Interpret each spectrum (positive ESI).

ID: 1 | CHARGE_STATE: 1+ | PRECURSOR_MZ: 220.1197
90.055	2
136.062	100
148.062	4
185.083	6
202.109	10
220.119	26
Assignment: Composition C10H14N5O+; not identified further. Class: Imidazopyrimidines. Confidence 0.98. tR 450 s.
Peak formulas, by exact mass: 136.062 C5H6N5+ (C5H8O lost); 185.083 C10H9N4+ (H2O + NH3 lost); 202.109 C10H12N5+ (H2O lost); 220.119 precursor

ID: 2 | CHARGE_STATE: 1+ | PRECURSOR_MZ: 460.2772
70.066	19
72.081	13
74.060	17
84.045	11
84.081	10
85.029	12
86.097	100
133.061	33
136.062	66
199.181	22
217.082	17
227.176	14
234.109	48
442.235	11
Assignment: Likely formula C20H37N5O7 ([M+H]+, ion C20H38N5O7+). Confidence 0.96. tR 451 s.
Peak formulas, by exact mass: 70.066 C4H8N+; 72.081 C4H10N+; 74.060 C3H8NO+; 84.045 C4H6NO+; 84.081 C5H10N+; 85.029 C4H5O2+; 86.097 C5H12N+; 133.061 C4H9N2O3+; 136.062 C5H6N5+; 199.181 C11H23N2O+; 217.082 C8H13N2O5+; 227.176 C12H23N2O2+; 234.109 C8H16N3O5+

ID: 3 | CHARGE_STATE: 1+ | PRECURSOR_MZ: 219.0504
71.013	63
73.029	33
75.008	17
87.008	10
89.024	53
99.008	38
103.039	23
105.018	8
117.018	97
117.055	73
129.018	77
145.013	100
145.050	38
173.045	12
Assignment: Likely formula C8H10O7 ([M+H]+, ion C8H11O7+). Confidence 0.87. tR 452 s.
Peak formulas, by exact mass: 71.013 C3H3O2+; 73.029 C3H5O2+; 75.008 C2H3O3+; 87.008 C3H3O3+; 89.024 C3H5O3+; 99.008 C4H3O3+; 103.039 C4H7O3+; 105.018 C3H5O4+; 117.018 C4H5O4+; 117.055 C5H9O3+; 129.018 C5H5O4+ (C3H6O3 lost); 145.013 C5H5O5+ (C3H6O2 lost); 145.050 C6H9O4+ (C2H2O3 lost); 173.045 C7H9O5+ (CH2O2 lost)

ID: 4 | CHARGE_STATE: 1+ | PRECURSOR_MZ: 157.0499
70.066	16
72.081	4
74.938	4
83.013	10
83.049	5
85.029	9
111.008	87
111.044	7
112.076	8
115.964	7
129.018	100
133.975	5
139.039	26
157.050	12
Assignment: Formula only (level 4): ion C7H9O4+; adduct uncertain. tR 453 s.
Peak formulas, by exact mass: 83.013 C4H3O2+ (C3H6O2 lost); 83.049 C5H7O+ (C2H2O3 lost); 85.029 C4H5O2+ (C3H4O2 lost); 111.008 C5H3O3+ (C2H6O lost); 111.044 C6H7O2+ (CH2O2 lost); 129.018 C5H5O4+ (C2H4 lost); 139.039 C7H7O3+ (H2O lost); 157.050 precursor

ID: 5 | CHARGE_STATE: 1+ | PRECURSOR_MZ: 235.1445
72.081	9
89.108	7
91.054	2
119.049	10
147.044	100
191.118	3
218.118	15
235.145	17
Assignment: Formula C13H18N2O2, ion [M+H]+. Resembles Coumaroyl putrescin (NCCCCNC(=O)C=Cc1ccc(O)cc1) but not peak for peak; possibly an isomer. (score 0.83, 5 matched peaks). tR 453 s.
Peak formulas, by exact mass: 89.108 C4H13N2+; 91.054 C7H7+; 119.049 C8H7O+; 147.044 C9H7O2+ (C4H12N2 lost); 218.118 C13H16NO2+ (NH3 lost); 235.145 precursor

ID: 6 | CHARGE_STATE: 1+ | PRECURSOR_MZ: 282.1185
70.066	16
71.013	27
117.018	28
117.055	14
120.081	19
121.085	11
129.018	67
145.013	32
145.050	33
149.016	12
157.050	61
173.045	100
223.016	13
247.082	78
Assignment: Likely formula C10H16O8 ([M+NH4]+, ion C10H20NO8+). Confidence 0.98. tR 456 s.
Peak formulas, by exact mass: 71.013 C3H3O2+; 117.018 C4H5O4+; 117.055 C5H9O3+; 129.018 C5H5O4+; 145.013 C5H5O5+; 145.050 C6H9O4+; 157.050 C7H9O4+; 173.045 C7H9O5+; 247.082 C10H15O7+ (H2O + NH3 lost)

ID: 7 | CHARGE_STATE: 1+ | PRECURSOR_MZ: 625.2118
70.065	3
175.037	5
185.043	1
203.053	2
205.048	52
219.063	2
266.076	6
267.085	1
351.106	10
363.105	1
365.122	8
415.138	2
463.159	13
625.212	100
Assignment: Likely formula C27H38O15 ([M+Na]+, ion C27H38NaO15+). Confidence 0.98. tR 458 s.
Possible structures for C27H38O15 [M+Na]+ (probability): COc1cc(C(O)C(CO)Oc2c(OC)cc(C(O)C(O)CO)cc2OC)ccc1OC1OC(CO)C(O)C(O)C1O (in silico) (20%); none of these (80%)
Peak formulas, by exact mass: 175.037 C8H8NaO3+; 205.048 C9H10NaO4+; 219.063 C10H12NaO4+; 266.076 C11H15NaO6+•; 351.106 C15H20NaO8+; 365.122 C16H22NaO8+; 463.159 C21H28NaO10+; 625.212 precursor

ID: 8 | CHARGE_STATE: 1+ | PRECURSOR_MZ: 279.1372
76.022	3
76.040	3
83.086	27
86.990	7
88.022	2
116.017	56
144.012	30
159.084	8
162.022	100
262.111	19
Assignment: Composition C11H23N2O4S+; not identified further. Confidence 0.99. tR 458 s.
Peak formulas, by exact mass: 83.086 C6H11+; 86.990 C3H3OS+; 116.017 C4H6NOS+; 144.012 C5H6NO2S+; 159.084 C8H15OS+; 162.022 C5H8NO3S+; 262.111 C11H20NO4S+ (NH3 lost)

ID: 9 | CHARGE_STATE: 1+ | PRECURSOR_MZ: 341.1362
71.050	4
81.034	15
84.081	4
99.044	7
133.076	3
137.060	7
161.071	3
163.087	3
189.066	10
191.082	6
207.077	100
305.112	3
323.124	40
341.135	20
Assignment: Likely formula C15H20N2O7 ([M+H]+, ion C15H21N2O7+). Confidence 0.96. tR 458 s.
Peak formulas, by exact mass: 81.034 C5H5O+; 99.044 C5H7O2+; 137.060 C8H9O2+; 189.066 C10H9N2O2+; 191.082 C10H11N2O2+; 207.077 C10H11N2O3+; 323.124 C15H19N2O6+ (H2O lost); 341.135 precursor

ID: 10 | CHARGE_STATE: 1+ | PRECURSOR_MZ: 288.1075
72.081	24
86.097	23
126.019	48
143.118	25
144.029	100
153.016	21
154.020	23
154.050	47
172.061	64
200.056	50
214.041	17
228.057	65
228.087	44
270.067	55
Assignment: Composition C12H18NO7+; not identified further. This ion alone may not settle the call. Confidence 0.91. tR 459 s.
Peak formulas, by exact mass: 72.081 C4H10N+; 86.097 C5H12N+; 126.019 C5H4NO3+; 144.029 C5H6NO4+; 154.050 C7H8NO3+; 172.061 C7H10NO4+; 200.056 C8H10NO5+ (C4H8O2 lost); 228.087 C10H14NO5+ (C2H4O2 lost)

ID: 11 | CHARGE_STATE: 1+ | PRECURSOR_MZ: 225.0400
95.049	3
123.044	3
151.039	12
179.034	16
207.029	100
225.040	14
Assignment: Likely formula C10H8O6 ([M+H]+, ion C10H9O6+). Confidence 0.98. tR 465 s.
Peak formulas, by exact mass: 151.039 C8H7O3+ (C2H2O3 lost); 179.034 C9H7O4+ (CH2O2 lost); 207.029 C10H7O5+ (H2O lost); 225.040 precursor

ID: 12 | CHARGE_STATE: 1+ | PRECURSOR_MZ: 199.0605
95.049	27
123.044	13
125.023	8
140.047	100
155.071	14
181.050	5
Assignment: Neutral formula C9H10O5 ([M+H]+); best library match Syringic acid, SMILES COc1cc(C(=O)O)cc(OC)c1O. tR 468 s.
Peak formulas, by exact mass: 95.049 C6H7O+; 123.044 C7H7O2+ (C2H4O3 lost); 125.023 C6H5O3+ (C3H6O2 lost); 140.047 C7H8O3+•; 155.071 C8H11O3+ (CO2 lost); 181.050 C9H9O4+ (H2O lost)

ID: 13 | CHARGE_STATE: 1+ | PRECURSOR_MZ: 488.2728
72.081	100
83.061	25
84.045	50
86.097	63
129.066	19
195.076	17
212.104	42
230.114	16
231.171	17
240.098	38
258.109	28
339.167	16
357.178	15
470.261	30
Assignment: Likely formula C21H37N5O8 ([M+H]+, ion C21H38N5O8+). Confidence 0.99. tR 469 s.
Peak formulas, by exact mass: 72.081 C4H10N+; 83.061 C4H7N2+; 84.045 C4H6NO+; 86.097 C5H12N+; 129.066 C5H9N2O2+; 195.076 C9H11N2O3+; 212.104 C9H14N3O3+; 230.114 C9H16N3O4+; 231.171 C11H23N2O3+; 240.098 C10H14N3O4+; 258.109 C10H16N3O5+; 339.167 C15H23N4O5+; 357.178 C15H25N4O6+; 470.261 C21H36N5O7+ (H2O lost)

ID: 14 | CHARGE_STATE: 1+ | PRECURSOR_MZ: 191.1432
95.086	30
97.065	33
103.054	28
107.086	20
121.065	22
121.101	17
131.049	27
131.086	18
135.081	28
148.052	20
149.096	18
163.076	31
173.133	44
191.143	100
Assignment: Composition C13H19O+; not identified further. Confidence 1.00. tR 471 s.
Peak formulas, by exact mass: 95.086 C7H11+ (C6H8O lost); 97.065 C6H9O+ (C7H10 lost); 103.054 C8H7+ (C5H12O lost); 107.086 C8H11+ (C5H8O lost); 121.065 C8H9O+ (C5H10 lost); 121.101 C9H13+ (C4H6O lost); 131.086 C10H11+ (C3H8O lost); 135.081 C9H11O+ (C4H8 lost); 149.096 C10H13O+ (C3H6 lost); 173.133 C13H17+ (H2O lost); 191.143 precursor

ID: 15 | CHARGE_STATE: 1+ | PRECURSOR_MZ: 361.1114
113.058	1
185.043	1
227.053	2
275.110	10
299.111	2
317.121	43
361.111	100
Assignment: Likely formula C13H22O10 ([M+Na]+, ion C13H22NaO10+). Confidence 0.96. tR 472 s.
Peak formulas, by exact mass: 227.053 C8H12NaO6+; 275.110 C10H20NaO7+ (C3H2O3 lost); 299.111 C12H20NaO7+ (CH2O3 lost); 317.121 C12H22NaO8+ (CO2 lost); 361.111 precursor

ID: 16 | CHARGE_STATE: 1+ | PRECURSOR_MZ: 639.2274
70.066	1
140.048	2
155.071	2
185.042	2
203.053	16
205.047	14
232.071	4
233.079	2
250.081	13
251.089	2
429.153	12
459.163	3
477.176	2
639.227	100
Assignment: Likely formula C28H40O15 ([M+Na]+, ion C28H40NaO15+). Confidence 1.00. tR 472 s.
Peak formulas, by exact mass: 140.048 C7H8O3+•; 155.071 C8H11O3+; 185.042 C6H10NaO5+; 203.053 C6H12NaO6+; 205.047 C9H10NaO4+; 232.071 C11H13NaO4+•; 233.079 C11H14NaO4+; 250.081 C11H15NaO5+•; 251.089 C11H16NaO5+; 429.153 C21H26NaO8+; 459.163 C22H28NaO9+; 477.176 C24H29O10+; 639.227 precursor

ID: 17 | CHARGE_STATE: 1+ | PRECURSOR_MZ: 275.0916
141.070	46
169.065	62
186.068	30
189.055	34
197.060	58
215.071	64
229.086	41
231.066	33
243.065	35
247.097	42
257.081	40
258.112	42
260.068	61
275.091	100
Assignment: Best formula C15H14O5 as [M+H]+; not identified further. tR 474 s.
Peak formulas, by exact mass: 141.070 C11H9+; 169.065 C12H9O+; 186.068 C12H10O2+•; 189.055 C11H9O3+ (C4H6O2 lost); 197.060 C13H9O2+ (C2H6O3 lost); 215.071 C13H11O3+ (C2H4O2 lost); 229.086 C14H13O3+ (CH2O2 lost); 231.066 C13H11O4+ (C2H4O lost); 243.065 C14H11O4+ (CH4O lost); 247.097 C14H15O4+ (CO lost); 257.081 C15H13O4+ (H2O lost); 260.068 C14H12O5+•; 275.091 precursor

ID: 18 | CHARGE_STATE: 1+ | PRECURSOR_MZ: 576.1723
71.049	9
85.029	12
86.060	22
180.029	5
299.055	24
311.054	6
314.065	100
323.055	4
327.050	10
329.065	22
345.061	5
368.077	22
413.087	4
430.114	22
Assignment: Composition C27H30NO13+; not identified further. This ion alone may not settle the call. Confidence 0.91. tR 475 s.
Peak formulas, by exact mass: 71.049 C4H7O+; 85.029 C4H5O2+; 86.060 C4H8NO+; 180.029 C8H6NO4+; 299.055 C16H11O6+; 311.054 C17H11O6+; 314.065 C16H12NO6+; 327.050 C17H11O7+; 329.065 C17H13O7+; 345.061 C17H13O8+; 368.077 C19H14NO7+; 413.087 C21H17O9+; 430.114 C21H20NO9+

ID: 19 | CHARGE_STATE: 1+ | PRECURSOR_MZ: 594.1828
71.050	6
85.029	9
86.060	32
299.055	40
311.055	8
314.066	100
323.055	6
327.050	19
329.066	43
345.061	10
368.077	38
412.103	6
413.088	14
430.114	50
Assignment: Composition C27H32NO14+; not identified further. Confidence 0.96. tR 476 s.
Peak formulas, by exact mass: 71.050 C4H7O+; 85.029 C4H5O2+; 86.060 C4H8NO+; 299.055 C16H11O6+; 311.055 C17H11O6+; 314.066 C16H12NO6+; 323.055 C18H11O6+; 327.050 C17H11O7+; 329.066 C17H13O7+; 345.061 C17H13O8+; 368.077 C19H14NO7+; 412.103 C21H18NO8+; 413.088 C21H17O9+; 430.114 C21H20NO9+

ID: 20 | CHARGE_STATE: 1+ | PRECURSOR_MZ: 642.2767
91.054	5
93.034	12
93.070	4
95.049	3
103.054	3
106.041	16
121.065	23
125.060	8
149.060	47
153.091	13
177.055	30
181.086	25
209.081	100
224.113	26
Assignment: Composition C30H44NO14+; not identified further. Confidence 0.95. tR 477 s.
Peak formulas, by exact mass: 91.054 C7H7+; 93.034 C6H5O+; 106.041 C7H6O+•; 121.065 C8H9O+; 125.060 C7H9O2+; 149.060 C9H9O2+; 153.091 C9H13O2+; 177.055 C10H9O3+; 181.086 C10H13O3+; 209.081 C11H13O4+; 224.113 C8H18NO6+

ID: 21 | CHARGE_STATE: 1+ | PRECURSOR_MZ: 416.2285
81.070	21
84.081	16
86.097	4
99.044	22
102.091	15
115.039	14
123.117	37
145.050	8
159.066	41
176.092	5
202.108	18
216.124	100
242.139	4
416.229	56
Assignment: Likely formula C20H33NO8 ([M+H]+, ion C20H34NO8+). Confidence 0.98. tR 477 s.
Possible structures for C20H33NO8 [M+H]+ (probability): COC(=O)CCC(=O)OCCN1C(C)(C)CC(OC(=O)CCC(=O)O)CC1(C)C (in silico) (18%); none of these (82%)
Peak formulas, by exact mass: 81.070 C6H9+; 84.081 C5H10N+; 86.097 C5H12N+; 99.044 C5H7O2+; 102.091 C5H12NO+; 115.039 C5H7O3+; 123.117 C9H15+; 145.050 C6H9O4+; 159.066 C7H11O4+; 176.092 C7H14NO4+; 202.108 C9H16NO4+; 216.124 C10H18NO4+; 416.229 precursor

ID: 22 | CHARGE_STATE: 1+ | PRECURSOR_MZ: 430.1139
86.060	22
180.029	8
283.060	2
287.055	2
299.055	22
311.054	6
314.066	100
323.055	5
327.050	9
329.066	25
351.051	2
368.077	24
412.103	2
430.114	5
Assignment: Ion formula probably C21H20NO9+. Confidence 0.79. tR 477 s.
Peak formulas, by exact mass: 86.060 C4H8NO+; 180.029 C8H6NO4+; 299.055 C16H11O6+; 311.054 C17H11O6+; 314.066 C16H12NO6+; 323.055 C18H11O6+; 327.050 C17H11O7+; 329.066 C17H13O7+; 368.077 C19H14NO7+ (C2H6O2 lost); 430.114 precursor

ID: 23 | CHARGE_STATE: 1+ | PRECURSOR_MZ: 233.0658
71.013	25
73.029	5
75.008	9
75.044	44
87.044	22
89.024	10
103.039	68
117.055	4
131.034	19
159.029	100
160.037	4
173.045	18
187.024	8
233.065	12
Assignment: Composition C9H13O7+; not identified further. Confidence 0.95. tR 477 s.
Peak formulas, by exact mass: 71.013 C3H3O2+; 73.029 C3H5O2+; 75.008 C2H3O3+; 75.044 C3H7O2+; 87.044 C4H7O2+; 89.024 C3H5O3+; 103.039 C4H7O3+; 117.055 C5H9O3+; 131.034 C5H7O4+; 159.029 C6H7O5+ (C3H6O2 lost); 173.045 C7H9O5+ (C2H4O2 lost); 187.024 C7H7O6+ (C2H6O lost); 233.065 precursor

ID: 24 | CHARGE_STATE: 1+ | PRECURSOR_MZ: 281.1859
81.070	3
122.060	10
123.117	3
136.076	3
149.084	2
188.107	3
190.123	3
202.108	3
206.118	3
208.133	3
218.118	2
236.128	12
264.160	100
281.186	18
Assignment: Composition C15H25N2O3+; not identified further. Confidence 0.96. tR 477 s.
Peak formulas, by exact mass: 122.060 C7H8NO+; 236.128 C13H18NO3+ (C2H7N lost); 264.160 C15H22NO3+ (NH3 lost); 281.186 precursor

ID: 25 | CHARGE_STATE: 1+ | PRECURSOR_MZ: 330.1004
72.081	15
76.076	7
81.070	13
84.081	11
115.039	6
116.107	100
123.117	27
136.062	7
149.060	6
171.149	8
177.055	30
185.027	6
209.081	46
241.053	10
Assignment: Likely formula C14H19NO6S ([M+H]+, ion C14H20NO6S+). Confidence 0.95. tR 478 s.
Peak formulas, by exact mass: 72.081 C4H10N+; 76.076 C3H10NO+; 81.070 C6H9+; 84.081 C5H10N+; 115.039 C5H7O3+; 116.107 C6H14NO+; 123.117 C9H15+; 149.060 C9H9O2+; 177.055 C10H9O3+; 185.027 C8H9O3S+; 209.081 C11H13O4+; 241.053 C11H13O4S+ (C3H7NO2 lost)

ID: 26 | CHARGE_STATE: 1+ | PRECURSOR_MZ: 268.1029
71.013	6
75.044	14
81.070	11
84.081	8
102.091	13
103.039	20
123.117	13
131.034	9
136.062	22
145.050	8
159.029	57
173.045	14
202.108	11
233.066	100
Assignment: Likely formula C9H14O8 ([M+NH4]+, ion C9H18NO8+). Confidence 0.99. tR 478 s.
Peak formulas, by exact mass: 71.013 C3H3O2+; 75.044 C3H7O2+; 81.070 C6H9+; 103.039 C4H7O3+; 131.034 C5H7O4+; 145.050 C6H9O4+; 159.029 C6H7O5+; 173.045 C7H9O5+ (C2H9NO3 lost); 233.066 C9H13O7+ (H2O + NH3 lost)

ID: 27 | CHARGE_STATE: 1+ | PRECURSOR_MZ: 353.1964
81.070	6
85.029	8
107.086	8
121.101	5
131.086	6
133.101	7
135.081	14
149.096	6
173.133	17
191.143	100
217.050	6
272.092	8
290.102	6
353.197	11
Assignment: Composition C19H29O6+; not identified further. Confidence 0.99. tR 478 s.
Peak formulas, by exact mass: 81.070 C6H9+; 85.029 C4H5O2+; 107.086 C8H11+; 121.101 C9H13+; 131.086 C10H11+; 133.101 C10H13+; 135.081 C9H11O+; 149.096 C10H13O+; 173.133 C13H17+; 191.143 C13H19O+; 353.197 precursor

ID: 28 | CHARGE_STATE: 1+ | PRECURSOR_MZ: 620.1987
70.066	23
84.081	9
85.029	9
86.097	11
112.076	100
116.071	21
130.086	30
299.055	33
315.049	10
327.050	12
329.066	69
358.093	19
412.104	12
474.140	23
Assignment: Likely formula C29H33NO14 ([M+H]+, ion C29H34NO14+). Confidence 0.92. tR 479 s.
Peak formulas, by exact mass: 70.066 C4H8N+; 84.081 C5H10N+; 85.029 C4H5O2+; 86.097 C5H12N+; 112.076 C6H10NO+; 116.071 C5H10NO2+; 130.086 C6H12NO2+; 299.055 C16H11O6+; 315.049 C16H11O7+; 327.050 C17H11O7+; 329.066 C17H13O7+; 358.093 C18H16NO7+; 412.104 C21H18NO8+; 474.140 C23H24NO10+

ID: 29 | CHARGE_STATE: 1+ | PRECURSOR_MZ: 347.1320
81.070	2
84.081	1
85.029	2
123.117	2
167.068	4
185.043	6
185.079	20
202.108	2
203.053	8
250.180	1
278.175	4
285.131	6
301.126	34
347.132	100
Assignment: Likely formula C13H24O9 ([M+Na]+, ion C13H24NaO9+). Confidence 0.95. tR 480 s.
Possible structures for C13H24O9 [M+Na]+ (probability): O=C(O)C(O)CCCCCOC1OC(CO)C(O)C(O)C1O (in silico) (11%); none of these (89%)
Peak formulas, by exact mass: 81.070 C6H9+; 85.029 C4H5O2+; 123.117 C9H15+; 167.068 C7H12NaO3+; 185.043 C6H10NaO5+; 185.079 C7H14NaO4+; 203.053 C6H12NaO6+; 285.131 C12H22NaO6+ (CH2O3 lost); 301.126 C12H22NaO7+ (CH2O2 lost); 347.132 precursor

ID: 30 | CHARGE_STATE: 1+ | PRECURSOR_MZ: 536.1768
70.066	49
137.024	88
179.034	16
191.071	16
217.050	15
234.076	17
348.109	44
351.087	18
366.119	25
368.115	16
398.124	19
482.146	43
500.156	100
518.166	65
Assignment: Composition C25H30NO12+; not identified further. Confidence 0.99. tR 481 s.
Peak formulas, by exact mass: 70.066 C4H8N+; 137.024 C7H5O3+; 179.034 C9H7O4+; 191.071 C11H11O3+; 217.050 C12H9O4+; 234.076 C12H12NO4+; 348.109 C17H18NO7+; 366.119 C17H20NO8+; 368.115 C20H18NO6+; 398.124 C21H20NO7+; 482.146 C25H24NO9+ (3 H2O lost); 500.156 C25H26NO10+ (2 H2O lost); 518.166 C25H28NO11+ (H2O lost)

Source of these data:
Study organism: Solanum lycopersicum
MS platform: Q Exactive
Extract: methanol-water (1:1)
Method: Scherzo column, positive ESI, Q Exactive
Material: soil
Data set: Tomato Endophyte Positive Mode
Keywords: Tomato, Endophyte
